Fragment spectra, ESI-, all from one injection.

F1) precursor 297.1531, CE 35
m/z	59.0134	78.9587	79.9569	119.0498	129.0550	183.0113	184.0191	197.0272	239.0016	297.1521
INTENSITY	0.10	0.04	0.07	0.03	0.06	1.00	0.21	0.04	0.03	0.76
ion	C2H3O2-	-	-	-	C6H9O3-	C8H7O3S-	C8H8O3S-•	-	-	C16H25O3S- precursor
ID: Likely formula C16H26O3S ([M-H]-, ion C16H25O3S-). Confidence 0.96. Elutes at 1.6 min.
Ranked candidates for C16H26O3S [M-H]-: 4-decan-3-ylbenzenesulfonic acid, CCCCCCCC(CC)c1ccc(S(=O)(=O)O)cc1: 0.11 | 4-decan-2-ylbenzenesulfonic acid, CCCCCCCCC(C)c1ccc(S(=O)(=O)O)cc1: 0.07 | 4-decylbenzenesulfonic acid, CCCCCCCCCCc1ccc(S(=O)(=O)O)cc1: 0.05 | 4-decan-5-ylbenzenesulfonic acid, CCCCCC(CCCC)c1ccc(S(=O)(=O)O)cc1: 0.04 | C10-LAS, CCCCCCC(CCC)c1ccc(S(=O)(=O)O)cc1: 0.04 | something else: 0.69

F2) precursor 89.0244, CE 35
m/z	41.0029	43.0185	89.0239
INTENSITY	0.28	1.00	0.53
ion	C2HO- loss of CH4O2	C2H3O- loss of CH2O2	C3H5O3- precursor
ID: Ion formula C3H5O3-; adduct and structure open. Confidence 1.00. Elutes at 1.6 min.

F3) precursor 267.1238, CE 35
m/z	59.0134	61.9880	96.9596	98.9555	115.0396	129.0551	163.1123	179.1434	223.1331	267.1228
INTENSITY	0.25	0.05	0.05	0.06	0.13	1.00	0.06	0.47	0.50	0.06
ion	C2H3O2-	-	-	-	C5H7O3-	C6H9O3-	C11H15O-	C12H19O- loss of C2O4	C13H19O3- loss of CO2	C14H19O5- precursor
ID: Likely formula C14H20O5 ([M-H]-, ion C14H19O5-). Confidence 0.99. Elutes at 1.6 min.
Ranked candidates for C14H20O5 [M-H]-: CCCCCc1oc(CCC(=O)O)c(C(=O)O)c1C: 0.43 | 2-(2-carboxyethyl)-4,5-dipropylfuran-3-carboxylic acid, CCCc1oc(CCC(=O)O)c(C(=O)O)c1CCC: 0.04 | something else: 0.53

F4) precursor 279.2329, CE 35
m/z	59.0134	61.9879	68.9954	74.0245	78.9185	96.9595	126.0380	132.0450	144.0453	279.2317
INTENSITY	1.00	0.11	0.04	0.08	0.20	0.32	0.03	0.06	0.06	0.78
ion	C2H3O2-	-	-	-	-	-	-	-	-	C18H31O2- precursor
ID: Ion formula C18H31O2-; adduct and structure open. Confidence 0.95. Elutes at 1.6 min.

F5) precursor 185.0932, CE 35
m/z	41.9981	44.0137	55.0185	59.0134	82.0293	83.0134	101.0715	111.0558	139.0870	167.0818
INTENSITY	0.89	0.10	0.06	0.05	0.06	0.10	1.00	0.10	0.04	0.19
ion	CNO-	CH2NO-	C3H3O-	C2H3O2-	C4H4NO-	C4H3O2-	C4H9N2O- loss of C4H4O2	C5H7N2O- loss of C3H6O2	C7H11N2O- loss of CH2O2	C8H11N2O2- loss of H2O
ID: Likely formula C8H14N2O3 ([M-H]-, ion C8H13N2O3-). Class: Carboxylic acids and derivatives. Confidence 0.93. Elutes at 1.6 min.

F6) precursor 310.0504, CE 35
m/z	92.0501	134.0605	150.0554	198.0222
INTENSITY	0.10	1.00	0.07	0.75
ion	C6H6N-	C8H8NO-	C8H8NO2-	C8H8NO3S-
ID: Likely formula C12H13N3O5S ([M-H]-, ion C12H12N3O5S-). Confidence 0.99. Elutes at 1.7 min.
Ranked candidates for C12H13N3O5S [M-H]-: N4-acetyl-5-hydroxysulfamethoxazole*, CC(=O)Nc1ccc(S(=O)(=O)Nc2cc(CO)on2)cc1: 0.32 | COc1cc(NS(=O)(=O)c2ccc(NC(C)=O)cc2)no1 (in silico): 0.03 | something else: 0.65

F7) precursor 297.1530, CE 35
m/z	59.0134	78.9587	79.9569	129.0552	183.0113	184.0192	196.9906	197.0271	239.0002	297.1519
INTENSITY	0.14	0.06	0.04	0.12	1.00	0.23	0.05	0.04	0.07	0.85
ion	C2H3O2-	-	-	C6H9O3-	C8H7O3S-	C8H8O3S-•	-	C9H9O3S-	-	C16H25O3S- precursor
ID: Likely formula C16H26O3S ([M-H]-, ion C16H25O3S-). Confidence 0.95. Elutes at 1.7 min.
Ranked candidates for C16H26O3S [M-H]-: 4-decan-3-ylbenzenesulfonic acid, CCCCCCCC(CC)c1ccc(S(=O)(=O)O)cc1: 0.11 | 4-decan-2-ylbenzenesulfonic acid, CCCCCCCCC(C)c1ccc(S(=O)(=O)O)cc1: 0.07 | 4-decylbenzenesulfonic acid, CCCCCCCCCCc1ccc(S(=O)(=O)O)cc1: 0.05 | 4-decan-5-ylbenzenesulfonic acid, CCCCCC(CCCC)c1ccc(S(=O)(=O)O)cc1: 0.04 | C10-LAS, CCCCCCC(CCC)c1ccc(S(=O)(=O)O)cc1: 0.04 | something else: 0.69

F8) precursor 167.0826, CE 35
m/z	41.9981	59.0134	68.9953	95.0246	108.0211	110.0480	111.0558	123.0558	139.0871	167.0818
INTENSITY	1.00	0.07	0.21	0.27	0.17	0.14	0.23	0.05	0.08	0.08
ion	CNO-	C2H3O2-	-	C4H3N2O- loss of C4H8O	C6H4O2-•	C5H6N2O-•	C5H7N2O- loss of C3H4O	C6H7N2O- loss of C2H4O	C7H11N2O- loss of CO	C8H11N2O2- precursor
ID: Ion formula C8H11N2O2-; adduct and structure open. Confidence 0.98. May be an in-source fragment of F5. Elutes at 1.7 min.

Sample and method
Organism: Homo sapiens
Acquired on: Thermo Orbitrap Fusion Lumos Tribrid
Study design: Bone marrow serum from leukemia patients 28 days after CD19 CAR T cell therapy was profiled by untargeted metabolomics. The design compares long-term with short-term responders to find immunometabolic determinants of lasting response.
Sample metadata: clinical group: leukemia, short-term responder to CD19 CAR T therapy; time: day 28 after CAR T infusion; method: HILIC negative; treatment: CD19 CAR T cell therapy; material: bone marrow serum
Study: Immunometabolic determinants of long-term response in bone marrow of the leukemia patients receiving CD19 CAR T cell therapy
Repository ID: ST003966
